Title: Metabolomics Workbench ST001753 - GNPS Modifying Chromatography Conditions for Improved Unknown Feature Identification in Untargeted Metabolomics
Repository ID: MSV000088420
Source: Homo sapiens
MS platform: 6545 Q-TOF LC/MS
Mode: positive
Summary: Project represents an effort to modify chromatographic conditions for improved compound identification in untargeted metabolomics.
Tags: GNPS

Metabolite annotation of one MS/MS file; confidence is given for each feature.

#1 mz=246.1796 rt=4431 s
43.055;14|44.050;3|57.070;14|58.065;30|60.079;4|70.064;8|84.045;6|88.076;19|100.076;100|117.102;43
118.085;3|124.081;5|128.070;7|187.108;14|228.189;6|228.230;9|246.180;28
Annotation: Ion formula C11H24N3O3+; adduct and structure open. Likely class: Carboxylic acids and derivatives.
Chance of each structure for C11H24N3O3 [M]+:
C[N+](C)(C)CC(=O)NCCCCC(N)C(=O)O, p=0.22
C[N+](C)(C)CC(=O)NC(CCCCN)C(=O)O (in silico), p=0.12
other, p=0.66
Annotated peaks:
246.180 C11H24N3O3+ precursor
187.108 C8H15N2O3+ (C3H9N lost)
128.070 C6H10NO2+
117.102 C5H13N2O+
100.076 C5H10NO+
88.076 C4H10NO+
84.045 C4H6NO+
70.064 C4H8N+
58.065 C3H8N+
57.070 C4H9+
43.055 C3H7+

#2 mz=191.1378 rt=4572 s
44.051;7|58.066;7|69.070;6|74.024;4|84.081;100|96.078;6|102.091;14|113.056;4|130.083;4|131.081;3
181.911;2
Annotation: C8H19N2O3+; most likely C8H18N2O3 as [M+H]+. No structure assigned. Likely class: Carboxylic acids and derivatives.
Chance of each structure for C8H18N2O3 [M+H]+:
2-amino-6-(2-hydroxyethylamino)hexanoic acid, NC(CCCCNCCO)C(=O)O, p=0.28
C[N+](C)([O-])CCCCC(N)C(=O)O (in silico), p=0.06
other, p=0.66
Annotated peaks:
102.091 C5H12NO+ (C3H7NO2 lost)
84.081 C5H10N+
74.024 C2H4NO2+
69.070 C5H9+
58.066 C3H8N+
44.051 C2H6N+

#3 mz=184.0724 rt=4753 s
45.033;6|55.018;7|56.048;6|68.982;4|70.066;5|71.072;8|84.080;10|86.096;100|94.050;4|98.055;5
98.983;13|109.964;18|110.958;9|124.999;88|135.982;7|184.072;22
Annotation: Phosphocholine, C[N+](C)(C)CCOP(=O)([O-])O; C5H15NO4P, [M]+. No standard was run.
Chance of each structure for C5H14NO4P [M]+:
Phosphocholine, C[N+](C)(C)CCOP(=O)([O-])O, p=0.93
other, p=0.07
Annotated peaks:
184.072 C5H15NO4P+ precursor
124.999 C2H6O4P+ (C3H9N lost)
98.983 H4O4P+ (C5H11N lost)
86.096 C5H12N+ (H3PO4 lost)
84.080 C5H10N+ (H5O4P lost)
70.066 C4H8N+
56.048 C3H6N+
55.018 C3H3O+
45.033 C2H5O+

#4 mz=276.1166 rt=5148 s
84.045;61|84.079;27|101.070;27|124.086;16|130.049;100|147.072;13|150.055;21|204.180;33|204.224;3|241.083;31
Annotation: Ion formula C10H18N3O6+; adduct and structure open.
Annotated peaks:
241.083 C10H13N2O5+ (H2O + NH3 lost)
150.055 C8H8NO2+
130.049 C5H8NO3+
124.086 C6H10N3+
101.070 C4H9N2O+
84.045 C4H6NO+

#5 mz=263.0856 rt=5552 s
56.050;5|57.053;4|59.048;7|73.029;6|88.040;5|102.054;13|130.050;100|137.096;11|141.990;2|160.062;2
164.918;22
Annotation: C9H15N2O7+; most likely C9H14N2O7 as [M+H]+. No structure assigned. Likely class: Carboxylic acids and derivatives.
Chance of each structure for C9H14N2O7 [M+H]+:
O=CN(CCN(CC(=O)O)CC(=O)O)CC(=O)O (in silico), p=0.21
other, p=0.79
Annotated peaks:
130.050 C5H8NO3+
102.054 C4H8NO2+
88.040 C3H6NO2+
73.029 C3H5O2+
59.048 C3H7O+
56.050 C3H6N+

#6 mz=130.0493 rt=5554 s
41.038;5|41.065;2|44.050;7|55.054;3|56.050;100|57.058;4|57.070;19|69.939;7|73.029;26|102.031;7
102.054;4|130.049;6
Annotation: Ion formula C5H8NO3+; adduct and structure open. Likely class: Carboxylic acids and derivatives. May be an in-source fragment.
Annotated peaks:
130.049 C5H8NO3+ precursor
73.029 C3H5O2+ (C2H3NO lost)
56.050 C3H6N+ (C2H2O3 lost)
44.050 C2H6N+ (C3H2O3 lost)
41.038 C3H5+ (C2H3NO3 lost)

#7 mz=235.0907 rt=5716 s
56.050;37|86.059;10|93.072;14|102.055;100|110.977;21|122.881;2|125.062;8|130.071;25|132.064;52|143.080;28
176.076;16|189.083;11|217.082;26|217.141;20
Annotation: C8H15N2O6+; most likely C8H14N2O6 as [M+H]+. No structure assigned. Likely class: Carboxylic acids and derivatives.
Chance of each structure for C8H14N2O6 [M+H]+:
Ethylenediaminetriacetic acid, O=C(O)CNCCN(CC(=O)O)CC(=O)O, p=0.42
CN(CCN(CC(=O)O)CC(=O)O)C(=O)O, p=0.04
other, p=0.54
Annotated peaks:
217.082 C8H13N2O5+ (H2O lost)
132.064 C5H10NO3+
102.055 C4H8NO2+
86.059 C4H8NO+
56.050 C3H6N+

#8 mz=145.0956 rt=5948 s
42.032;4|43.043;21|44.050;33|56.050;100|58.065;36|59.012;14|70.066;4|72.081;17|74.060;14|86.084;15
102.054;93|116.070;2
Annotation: C6H13N2O2+; most likely C6H12N2O2 as [M+H]+. No structure assigned.
Annotated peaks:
102.054 C4H8NO2+ (C2H5N lost)
74.060 C3H8NO+ (C3H5NO lost)
72.081 C4H10N+ (C2H3NO2 lost)
70.066 C4H8N+ (C2H5NO2 lost)
59.012 C2H3O2+ (C4H10N2 lost)
58.065 C3H8N+ (C3H5NO2 lost)
56.050 C3H6N+ (C3H7NO2 lost)
44.050 C2H6N+

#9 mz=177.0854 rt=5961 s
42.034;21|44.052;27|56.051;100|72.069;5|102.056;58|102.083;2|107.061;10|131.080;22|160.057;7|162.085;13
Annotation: Ion formula C6H13N2O4+; adduct and structure open. Likely class: Carboxylic acids and derivatives.
Annotated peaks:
131.080 C5H11N2O2+ (CH2O2 lost)
102.056 C4H8NO2+ (C2H5NO2 lost)
56.051 C3H6N+
42.034 C2H4N+

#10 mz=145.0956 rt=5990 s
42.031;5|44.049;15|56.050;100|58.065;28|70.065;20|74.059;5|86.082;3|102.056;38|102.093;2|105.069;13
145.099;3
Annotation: C6H13N2O2+; most likely C6H12N2O2 as [M+H]+. No structure assigned.
Annotated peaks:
102.056 C4H8NO2+ (C2H5N lost)
74.059 C3H8NO+ (C3H5NO lost)
70.065 C4H8N+ (C2H5NO2 lost)
58.065 C3H8N+ (C3H5NO2 lost)
56.050 C3H6N+ (C3H7NO2 lost)
44.049 C2H6N+

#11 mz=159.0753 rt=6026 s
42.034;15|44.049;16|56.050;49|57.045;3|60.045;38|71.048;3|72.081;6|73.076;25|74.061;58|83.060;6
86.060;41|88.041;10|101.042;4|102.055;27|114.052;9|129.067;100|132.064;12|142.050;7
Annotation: C6H11N2O3+; most likely C6H10N2O3 as [M+H]+. No structure assigned.
Annotated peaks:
142.050 C6H8NO3+ (NH3 lost)
129.067 C5H9N2O2+ (CH2O lost)
102.055 C4H8NO2+ (C2H3NO lost)
88.041 C3H6NO2+ (C3H5NO lost)
86.060 C4H8NO+ (C2H3NO2 lost)
83.060 C4H7N2+ (C2H4O3 lost)
74.061 C3H8NO+ (C3H3NO2 lost)
73.076 C3H9N2+ (C3H2O3 lost)
72.081 C4H10N+ (C2HNO3 lost)
60.045 C2H6NO+ (C4H5NO2 lost)
56.050 C3H6N+
44.049 C2H6N+
42.034 C2H4N+

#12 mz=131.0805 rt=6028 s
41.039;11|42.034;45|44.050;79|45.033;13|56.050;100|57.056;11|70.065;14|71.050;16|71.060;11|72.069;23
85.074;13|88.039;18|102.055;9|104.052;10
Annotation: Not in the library, but it fragments like 1-(dimethylamino)cyclopropanecarboxylic acid (CN(C)C1(C(=O)O)CC1) offset by +0.9952 = +N -CH. So [M+H]+ of C5H10N2O2. The link is tentative.
Annotated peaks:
85.074 C4H9N2+ (CH2O2 lost)
71.060 C3H7N2+ (C2H4O2 lost)
70.065 C4H8N+ (CH3NO2 lost)
56.050 C3H6N+ (C2H5NO2 lost)
44.050 C2H6N+ (C3H5NO2 lost)
42.034 C2H4N+ (C3H7NO2 lost)
41.039 C3H5+ (C2H6N2O2 lost)
